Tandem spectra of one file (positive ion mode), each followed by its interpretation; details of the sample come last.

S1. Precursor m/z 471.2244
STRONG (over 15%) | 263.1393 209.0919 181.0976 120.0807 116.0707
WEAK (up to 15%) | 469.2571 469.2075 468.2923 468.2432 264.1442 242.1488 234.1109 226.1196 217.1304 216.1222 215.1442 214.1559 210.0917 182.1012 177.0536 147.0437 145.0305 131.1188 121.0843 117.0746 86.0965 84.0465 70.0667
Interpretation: Likely formula C24H30N4O6 ([M+H]+, ion C24H31N4O6+). Elutes at 233 s.
Peak assignments: 86.0965 C5H12N+; 116.0707 C5H10NO2+; 120.0807 C8H10N+; 131.1188 C6H15N2O+; 181.0976 C9H13N2O2+; 209.0919 C10H13N2O3+; 217.1304 C8H17N4O3+; 263.1393 C14H19N2O3+

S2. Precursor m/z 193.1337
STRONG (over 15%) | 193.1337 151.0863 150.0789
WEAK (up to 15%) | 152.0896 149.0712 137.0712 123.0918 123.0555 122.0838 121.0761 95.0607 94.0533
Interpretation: Likely formula C11H16N2O ([M+H]+, ion C11H17N2O+). Elutes at 234 s.
Peak assignments: 121.0761 C7H9N2+; 123.0918 C7H11N2+; 150.0789 C8H10N2O+•; 151.0863 C8H11N2O+; 193.1337 C11H17N2O+ (precursor)
Structure candidates for C11H16N2O [M+H]+, most likely first: 50% Le-pyrrolopyrazine B, CC(C)Cc1ncc2n(c1=O)CCC2; 50% something else

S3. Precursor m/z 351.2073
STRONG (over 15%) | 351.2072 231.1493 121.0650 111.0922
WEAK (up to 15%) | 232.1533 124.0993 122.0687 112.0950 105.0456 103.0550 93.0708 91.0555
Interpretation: Ion formula C22H27N2O2+; adduct and structure open. Elutes at 241 s.
Peak assignments: 93.0708 C7H9+; 103.0550 C8H7+; 111.0922 C6H11N2+; 121.0650 C8H9O+; 231.1493 C14H19N2O+; 351.2072 C22H27N2O2+ (precursor)

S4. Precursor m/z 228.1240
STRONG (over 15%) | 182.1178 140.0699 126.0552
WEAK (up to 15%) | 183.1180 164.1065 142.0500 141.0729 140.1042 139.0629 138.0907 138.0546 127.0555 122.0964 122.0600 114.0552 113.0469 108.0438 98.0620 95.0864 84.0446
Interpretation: Likely formula C11H17NO4 ([M+H]+, ion C11H18NO4+). Likely class: Carboxylic acids and derivatives. Elutes at 242 s.
Peak assignments: 84.0446 C4H6NO+; 108.0438 C6H6NO+; 114.0552 C5H8NO2+; 122.0600 C7H8NO+; 122.0964 C8H12N+; 126.0552 C6H8NO2+; 138.0546 C7H8NO2+; 140.0699 C7H10NO2+; 142.0500 C6H8NO3+; 164.1065 C10H14NO+; 182.1178 C10H16NO2+

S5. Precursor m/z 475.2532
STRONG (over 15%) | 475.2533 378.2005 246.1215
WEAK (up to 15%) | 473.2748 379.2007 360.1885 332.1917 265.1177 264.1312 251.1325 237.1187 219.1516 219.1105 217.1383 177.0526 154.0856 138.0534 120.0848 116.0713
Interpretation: Likely formula C22H36N4O6 ([M+Na]+, ion C22H36N4NaO6+). Likely class: Polypeptides. Elutes at 250 s.
Peak assignments: 116.0713 C5H10NO2+; 138.0534 C5H9NNaO2+; 154.0856 C8H12NO2+; 177.0526 C8H10NaO3+; 219.1105 C10H16N2NaO2+; 237.1187 C7H17N4O5+; 246.1215 C11H17N3NaO2+; 264.1312 C11H19N3NaO3+; 265.1177 C13H17N2O4+; 360.1885 C17H27N3NaO4+; 378.2005 C17H29N3NaO5+; 475.2533 C22H36N4NaO6+ (precursor)

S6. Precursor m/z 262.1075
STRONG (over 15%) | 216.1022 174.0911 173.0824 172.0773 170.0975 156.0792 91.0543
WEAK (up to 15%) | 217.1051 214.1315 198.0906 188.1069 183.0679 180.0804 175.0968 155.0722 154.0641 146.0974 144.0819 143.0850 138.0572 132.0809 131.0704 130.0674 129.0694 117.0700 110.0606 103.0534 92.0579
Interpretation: Likely formula C14H15NO4 ([M+H]+, ion C14H16NO4+). Elutes at 254 s.
Peak assignments: 91.0543 C7H7+; 117.0700 C9H9+; 129.0694 C10H9+; 143.0850 C11H11+; 144.0819 C10H10N+; 170.0975 C12H12N+; 174.0911 C11H12NO+; 216.1022 C13H14NO2+

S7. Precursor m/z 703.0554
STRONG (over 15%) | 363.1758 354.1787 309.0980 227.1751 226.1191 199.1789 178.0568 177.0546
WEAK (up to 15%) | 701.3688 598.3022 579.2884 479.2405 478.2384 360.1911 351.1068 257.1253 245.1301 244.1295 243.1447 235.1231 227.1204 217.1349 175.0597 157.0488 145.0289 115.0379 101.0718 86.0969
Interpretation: Formula C20H22BrF3N8O12 ([M+H]+), rings plus double bonds: 12. No structure assigned. Elutes at 255 s.
Peak assignments: 86.0969 C5H12N+; 101.0718 C4H9N2O+; 175.0597 C7H11O5+; 177.0546 C10H9O3+; 217.1349 C10H18FN2O2+; 244.1295 C10H18N3O4+

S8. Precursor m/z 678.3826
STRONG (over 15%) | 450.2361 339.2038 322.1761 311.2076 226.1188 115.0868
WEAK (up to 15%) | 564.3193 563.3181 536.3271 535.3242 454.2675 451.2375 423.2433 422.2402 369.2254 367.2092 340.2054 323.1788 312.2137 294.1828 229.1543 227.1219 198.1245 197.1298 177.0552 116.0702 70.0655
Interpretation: Likely formula C32H51N7O9 ([M+H]+, ion C32H52N7O9+). Likely class: Polypeptides. Elutes at 259 s.
Peak assignments: 115.0868 C5H11N2O+; 116.0702 C5H10NO2+; 198.1245 C9H16N3O2+; 226.1188 C10H16N3O3+; 229.1543 C11H21N2O3+; 322.1761 C16H24N3O4+; 339.2038 C16H27N4O4+; 450.2361 C21H32N5O6+; 454.2675 C21H36N5O6+; 535.3242 C26H43N6O6+; 563.3181 C27H43N6O7+
Structure candidates for C32H51N7O9 [M+H]+, most likely first: 9% CCC(C)C(NC(=O)C(CCC(N)=O)NC(=O)C1CCCN1C(=O)C(NC(=O)C1CCC(=O)N1)C(C)CC)C(=O)N1CCCC1C(=O)O (in silico); 4% CCC(C)C(NC(=O)C(CCC(N)=O)NC(=O)C1CCCN1C(=O)C(CC(C)C)NC(=O)C1CCC(=O)N1)C(=O)N1CCCC1C(=O)O (in silico); 87% something else

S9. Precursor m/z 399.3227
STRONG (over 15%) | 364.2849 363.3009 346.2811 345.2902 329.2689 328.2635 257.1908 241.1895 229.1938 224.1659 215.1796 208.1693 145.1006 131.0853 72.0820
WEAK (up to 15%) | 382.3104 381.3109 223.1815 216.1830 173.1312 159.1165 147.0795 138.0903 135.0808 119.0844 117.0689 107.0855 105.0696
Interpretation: Likely formula C22H42N2O4 ([M+H]+, ion C22H43N2O4+). Elutes at 271 s.
Peak assignments: 105.0696 C8H9+; 107.0855 C8H11+; 131.0853 C10H11+; 135.0808 C9H11O+; 145.1006 C11H13+; 159.1165 C12H15+; 208.1693 C13H22NO+; 215.1796 C16H23+; 223.1815 C13H23N2O+; 328.2635 C22H34NO+; 345.2902 C22H37N2O+; 363.3009 C22H39N2O2+; 364.2849 C22H38NO3+; 381.3109 C22H41N2O3+

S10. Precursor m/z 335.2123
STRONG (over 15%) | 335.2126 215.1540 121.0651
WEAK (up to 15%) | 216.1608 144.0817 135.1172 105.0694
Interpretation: Likely formula C22H26N2O ([M+H]+, ion C22H27N2O+). Elutes at 279 s.
Peak assignments: 105.0694 C8H9+; 121.0651 C8H9O+; 135.1172 C10H15+; 144.0817 C10H10N+; 215.1540 C14H19N2+; 335.2126 C22H27N2O+ (precursor)

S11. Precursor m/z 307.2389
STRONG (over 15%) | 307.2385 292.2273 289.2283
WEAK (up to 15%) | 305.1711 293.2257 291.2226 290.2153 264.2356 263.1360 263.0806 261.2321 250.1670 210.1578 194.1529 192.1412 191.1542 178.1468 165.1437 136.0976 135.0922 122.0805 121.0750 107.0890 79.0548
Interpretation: Ion formula C18H31N2O2+; adduct and structure open. Elutes at 280 s.
Peak assignments: 79.0548 C6H7+; 135.0922 C8H11N2+; 178.1468 C11H18N2+•; 191.1542 C12H19N2+; 261.2321 C17H29N2+; 289.2283 C18H29N2O+; 307.2385 C18H31N2O2+ (precursor)

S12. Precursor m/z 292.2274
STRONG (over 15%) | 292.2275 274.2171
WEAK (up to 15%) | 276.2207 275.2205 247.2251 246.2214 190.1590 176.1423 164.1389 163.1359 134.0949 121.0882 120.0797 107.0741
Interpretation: Likely formula C18H29NO2 ([M+H]+, ion C18H30NO2+). Elutes at 284 s.
Peak assignments: 163.1359 C11H17N+•; 190.1590 C13H20N+; 246.2214 C17H28N+; 274.2171 C18H28NO+; 292.2275 C18H30NO2+ (precursor)

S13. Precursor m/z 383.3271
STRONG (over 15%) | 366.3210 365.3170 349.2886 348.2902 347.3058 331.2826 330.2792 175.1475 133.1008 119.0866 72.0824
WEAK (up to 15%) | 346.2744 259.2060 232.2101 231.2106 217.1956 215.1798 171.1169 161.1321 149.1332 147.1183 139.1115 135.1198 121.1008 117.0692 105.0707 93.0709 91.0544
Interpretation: Likely formula C22H42N2O3 ([M+H]+, ion C22H43N2O3+). Elutes at 294 s.
Peak assignments: 91.0544 C7H7+; 93.0709 C7H9+; 105.0707 C8H9+; 117.0692 C9H9+; 119.0866 C9H11+; 121.1008 C9H13+; 133.1008 C10H13+; 139.1115 C9H15O+; 149.1332 C11H17+; 161.1321 C12H17+; 171.1169 C13H15+; 175.1475 C13H19+; 330.2792 C22H36NO+; 347.3058 C22H39N2O+; 348.2902 C22H38NO2+; 365.3170 C22H41N2O2+

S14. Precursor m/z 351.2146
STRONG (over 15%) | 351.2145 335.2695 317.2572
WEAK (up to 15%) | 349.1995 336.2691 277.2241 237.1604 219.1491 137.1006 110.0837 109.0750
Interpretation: Not annotated. Elutes at 299 s.

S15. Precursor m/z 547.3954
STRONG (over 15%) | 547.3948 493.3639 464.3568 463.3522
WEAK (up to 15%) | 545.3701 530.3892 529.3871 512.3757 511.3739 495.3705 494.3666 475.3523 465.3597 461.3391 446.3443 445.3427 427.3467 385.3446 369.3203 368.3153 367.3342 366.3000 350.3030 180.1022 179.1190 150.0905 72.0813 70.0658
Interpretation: Likely formula C28H54N2O8 ([M+H]+, ion C28H55N2O8+). Elutes at 307 s.
Peak assignments: 180.1022 C10H14NO2+; 366.3000 C22H40NO3+; 368.3153 C22H42NO3+; 385.3446 C22H45N2O3+; 445.3427 C27H45N2O3+; 463.3522 C27H47N2O4+; 475.3523 C28H47N2O4+; 493.3639 C28H49N2O5+; 511.3739 C28H51N2O6+; 529.3871 C28H53N2O7+; 547.3948 C28H55N2O8+ (precursor)

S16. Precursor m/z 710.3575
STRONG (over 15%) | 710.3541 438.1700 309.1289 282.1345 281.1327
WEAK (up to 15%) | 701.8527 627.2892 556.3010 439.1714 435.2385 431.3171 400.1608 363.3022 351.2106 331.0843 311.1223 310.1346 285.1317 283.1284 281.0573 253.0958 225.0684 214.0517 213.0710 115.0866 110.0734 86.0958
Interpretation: Best formula C38H44FN9O4 as [M+H]+; not identified further. Elutes at 320 s.
Peak assignments: 86.0958 C5H12N+; 115.0866 C5H11N2O+; 225.0684 C10H10FN2O3+; 281.1327 C22H17+; 285.1317 C10H17N6O4+; 351.2106 C27H27+; 710.3541 C38H45FN9O4+ (precursor)

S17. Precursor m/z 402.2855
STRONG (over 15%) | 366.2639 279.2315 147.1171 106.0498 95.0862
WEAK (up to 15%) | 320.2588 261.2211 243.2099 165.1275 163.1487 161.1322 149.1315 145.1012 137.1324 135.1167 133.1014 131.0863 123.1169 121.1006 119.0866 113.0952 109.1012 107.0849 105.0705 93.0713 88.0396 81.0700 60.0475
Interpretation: Likely formula C21H39NO6 ([M+H]+, ion C21H40NO6+). Likely class: Carboxylic acids and derivatives. Elutes at 330 s.
Peak assignments: 81.0700 C6H9+; 88.0396 C3H6NO2+; 95.0862 C7H11+; 105.0705 C8H9+; 106.0498 C3H8NO3+; 107.0849 C8H11+; 109.1012 C8H13+; 119.0866 C9H11+; 121.1006 C9H13+; 123.1169 C9H15+; 131.0863 C10H11+; 133.1014 C10H13+; 135.1167 C10H15+; 137.1324 C10H17+; 145.1012 C11H13+; 147.1171 C11H15+; 161.1322 C12H17+; 163.1487 C12H19+; 165.1275 C11H17O+; 261.2211 C18H29O+; 279.2315 C18H31O2+; 320.2588 C20H34NO2+; 366.2639 C21H36NO4+

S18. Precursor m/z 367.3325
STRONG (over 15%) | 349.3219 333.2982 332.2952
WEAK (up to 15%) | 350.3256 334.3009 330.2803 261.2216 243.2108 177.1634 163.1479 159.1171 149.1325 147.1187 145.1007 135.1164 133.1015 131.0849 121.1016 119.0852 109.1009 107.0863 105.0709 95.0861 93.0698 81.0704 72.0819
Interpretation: Best ion formula, uncertain: C22H43N2O2+. Elutes at 336 s.
Peak assignments: 72.0819 C4H10N+; 93.0698 C7H9+; 121.1016 C9H13+; 135.1164 C10H15+; 149.1325 C11H17+; 332.2952 C22H38NO+; 349.3219 C22H41N2O+

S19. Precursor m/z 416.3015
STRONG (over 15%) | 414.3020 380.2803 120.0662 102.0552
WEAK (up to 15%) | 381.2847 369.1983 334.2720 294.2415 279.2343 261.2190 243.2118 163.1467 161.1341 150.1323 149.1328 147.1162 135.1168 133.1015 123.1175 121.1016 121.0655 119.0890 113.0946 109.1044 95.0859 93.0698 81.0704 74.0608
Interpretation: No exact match. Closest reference: FA 18:2 amide of threonine ([M+H]+ 382.2952), shifted by +34.0055 (+H2O2). (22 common, 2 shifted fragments) Ion C22H42NO6+, neutral C22H41NO6. The scaffold is a hypothesis. Elutes at 340 s.
Peak assignments: 81.0704 C6H9+; 93.0698 C7H9+; 95.0859 C7H11+; 102.0552 C4H8NO2+; 120.0662 C4H10NO3+; 121.0655 C8H9O+; 121.1016 C9H13+; 123.1175 C9H15+; 133.1015 C10H13+; 135.1168 C10H15+; 147.1162 C11H15+; 149.1328 C11H17+

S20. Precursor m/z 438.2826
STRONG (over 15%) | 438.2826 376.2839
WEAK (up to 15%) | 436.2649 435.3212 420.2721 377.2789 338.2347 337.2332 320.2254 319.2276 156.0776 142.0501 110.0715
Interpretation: Likely formula C22H41NO6 ([M+Na]+, ion C22H41NNaO6+). Elutes at 340 s.
Peak assignments: 142.0501 C6H8NO3+; 319.2276 C20H31O3+; 376.2839 C21H39NNaO3+; 420.2721 C22H39NNaO5+; 438.2826 C22H41NNaO6+ (precursor)
Structure candidates for C22H41NO6 [M+Na]+, most likely first: 7% CC(O)C(NC(=O)CCCCCCCC1OC1CCCCCCCCO)C(=O)O (in silico); 6% CC(O)C(NC(=O)CCCCCCCCCCCCCCCCC(=O)O)C(=O)O (in silico); 87% something else

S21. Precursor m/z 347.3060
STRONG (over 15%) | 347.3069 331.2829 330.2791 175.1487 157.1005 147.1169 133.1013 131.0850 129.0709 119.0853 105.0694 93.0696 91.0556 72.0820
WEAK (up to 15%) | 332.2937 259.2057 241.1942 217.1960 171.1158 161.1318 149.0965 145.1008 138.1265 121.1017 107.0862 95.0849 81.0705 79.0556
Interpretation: Ion formula C22H39N2O+; adduct and structure open. Elutes at 343 s.
Peak assignments: 81.0705 C6H9+; 93.0696 C7H9+; 95.0849 C7H11+; 105.0694 C8H9+; 107.0862 C8H11+; 119.0853 C9H11+; 121.1017 C9H13+; 129.0709 C10H9+; 131.0850 C10H11+; 133.1013 C10H13+; 145.1008 C11H13+; 147.1169 C11H15+; 149.0965 C10H13O+; 157.1005 C12H13+; 161.1318 C12H17+; 175.1487 C13H19+; 217.1960 C16H25+; 259.2057 C18H27O+; 330.2791 C22H36NO+; 347.3069 C22H39N2O+ (precursor)

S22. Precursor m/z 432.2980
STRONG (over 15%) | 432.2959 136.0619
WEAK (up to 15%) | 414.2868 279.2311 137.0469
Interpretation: Likely formula C23H37N5O3 ([M+H]+, ion C23H38N5O3+). Elutes at 351 s.
Peak assignments: 136.0619 C5H6N5+; 137.0469 C5H5N4O+; 432.2959 C23H38N5O3+ (precursor)
Structure candidates for C23H37N5O3 [M+H]+, most likely first: 6% 10-(6-aminopurin-9-yl)-8-oxooctadecanoic acid, CCCCCCCCC(CC(=O)CCCCCCC(=O)O)n1cnc2c(N)ncnc21; 6% O=C(O)CCCCCCCCCCCCCCCCC(=O)Nc1ncnc2nc[nH]c12 (in silico); 3% 9-(6-aminopurin-9-yl)-8-oxooctadecanoic acid, CCCCCCCCCC(C(=O)CCCCCCC(=O)O)n1cnc2c(N)ncnc21; 85% something else

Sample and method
Source given for the study: food metagenome
MS platform: maXis
Sample: method: C18 reverse phase UHPLC, ESI positive, Bruker maXis impact HD; food category: food_source_plant; setting: solid material, frozen; material: Grain_mixture_only_brewing; extract: ethanol-water (19:1)
Dataset: GFOP - Food - Beverage - Data set 1
Accession: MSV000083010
